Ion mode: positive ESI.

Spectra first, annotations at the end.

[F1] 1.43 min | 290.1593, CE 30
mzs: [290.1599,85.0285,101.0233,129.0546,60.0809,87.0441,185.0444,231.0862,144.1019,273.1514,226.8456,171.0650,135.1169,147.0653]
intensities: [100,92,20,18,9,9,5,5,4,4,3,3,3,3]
annotation: ["C13H24NO6+ precursor","C4H5O2+","C4H5O3+","C6H9O3+","C3H10N+","C4H7O2+",null,"C10H15O6+ (C3H9N lost)","C7H14NO2+",null,null,null,null,null]
[F2] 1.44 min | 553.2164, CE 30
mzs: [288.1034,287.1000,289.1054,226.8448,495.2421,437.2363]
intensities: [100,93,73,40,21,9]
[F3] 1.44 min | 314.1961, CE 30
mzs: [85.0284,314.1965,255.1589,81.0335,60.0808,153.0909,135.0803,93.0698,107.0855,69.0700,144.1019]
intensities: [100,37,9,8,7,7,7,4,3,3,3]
annotation: ["C4H5O2+","C16H28NO5+ precursor","C14H23O4+ (C2H5NO lost)","C5H5O+","C3H10N+","C9H13O2+","C9H11O+","C7H9+",null,null,null]
[F4] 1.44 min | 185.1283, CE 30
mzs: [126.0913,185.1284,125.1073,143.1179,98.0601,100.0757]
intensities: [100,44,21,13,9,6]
annotation: ["C7H12NO+ (C2H5NO lost)","C9H17N2O2+ precursor","C7H13N2+ (C2H4O2 lost)","C7H15N2O+ (C2H2O lost)","C5H8NO+ (C4H9NO lost)","C5H10NO+ (C4H7NO lost)"]
[F5] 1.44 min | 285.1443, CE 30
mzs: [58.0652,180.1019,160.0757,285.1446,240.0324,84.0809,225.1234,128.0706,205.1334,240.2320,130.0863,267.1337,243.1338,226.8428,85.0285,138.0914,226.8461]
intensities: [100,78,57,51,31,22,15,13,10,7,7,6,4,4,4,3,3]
annotation: ["C3H8N+","C10H14NO2+","C10H10NO+","C13H21N2O5+ precursor",null,"C5H10N+","C11H17N2O3+ (C2H4O2 lost)","C6H10NO2+","C12H17N2O+ (CH4O4 lost)",null,"C6H12NO2+","C13H19N2O4+ (H2O lost)",null,null,null,null,null]
[F6] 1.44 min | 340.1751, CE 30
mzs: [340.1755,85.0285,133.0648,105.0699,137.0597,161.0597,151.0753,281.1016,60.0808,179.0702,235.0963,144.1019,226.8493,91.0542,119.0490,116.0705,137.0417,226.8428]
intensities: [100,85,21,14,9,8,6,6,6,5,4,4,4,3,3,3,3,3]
annotation: ["C17H26NO6+ precursor","C4H5O2+","C9H9O+","C8H9+","C8H9O2+","C10H9O2+","C9H11O2+","C14H17O6+ (C3H9N lost)","C3H10N+","C10H11O3+","C13H15O4+","C7H14NO2+",null,"C7H7+",null,null,null,null]
[F7] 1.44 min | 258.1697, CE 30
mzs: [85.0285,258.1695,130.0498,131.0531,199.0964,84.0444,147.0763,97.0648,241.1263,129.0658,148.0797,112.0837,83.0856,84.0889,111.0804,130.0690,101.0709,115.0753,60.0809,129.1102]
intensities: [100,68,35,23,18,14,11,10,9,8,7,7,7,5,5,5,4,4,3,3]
annotation: ["C4H5O2+","C13H24NO4+ precursor","C5H8NO3+",null,"C10H15O4+ (C3H9N lost)","C4H6NO+",null,"C6H9O+",null,null,null,null,"C6H11+",null,"C7H11O+",null,null,null,null,null]
[F8] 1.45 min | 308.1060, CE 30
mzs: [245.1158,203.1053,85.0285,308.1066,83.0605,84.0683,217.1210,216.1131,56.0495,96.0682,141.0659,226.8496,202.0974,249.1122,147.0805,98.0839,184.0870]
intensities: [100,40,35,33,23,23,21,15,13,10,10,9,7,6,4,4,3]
annotation: ["C13H15N3O2+•","C11H13N3O+•","C4H5O2+","C14H18N3O3S+ precursor","C4H7N2+",null,"C12H15N3O+•","C12H14N3O+ (C2H4O2S lost)","C3H6N+",null,"C6H9N2O2+",null,"C11H12N3O+",null,"C10H11O+",null,null]

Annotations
F1 (290.1593): CAR 6:1;O2, C13H23NO6, [M+H]+; acylcarnitine by its class-specific fragments.
F2 (553.2164): No annotation.
F3 (314.1961): CAR 9:2;O, C16H27NO5, [M+H]+; acylcarnitine by its class-specific fragments.
F4 (185.1283): The ion is C9H17N2O2+. Class: Pyrrolidines.
F5 (285.1443): C13H21N2O5+; most likely C13H20N2O5 as [M+H]+. No structure assigned. Class: Carboxylic acids and derivatives.
Candidates for C13H20N2O5 [M+H]+, with the chance of each: CC(=O)NC(CCCCN1C(=O)CCCC1=O)C(=O)O (in silico) (0.13); none of these (0.87)
F6 (340.1751): The ion is C17H26NO6+. Class: Fatty Acyls.
F7 (258.1697): acylcarnitine; CAR 6:1; C13H23NO4; [M+H]+.
F8 (308.1060): Best formula C14H17N3O3S as [M+H]+; not identified further.
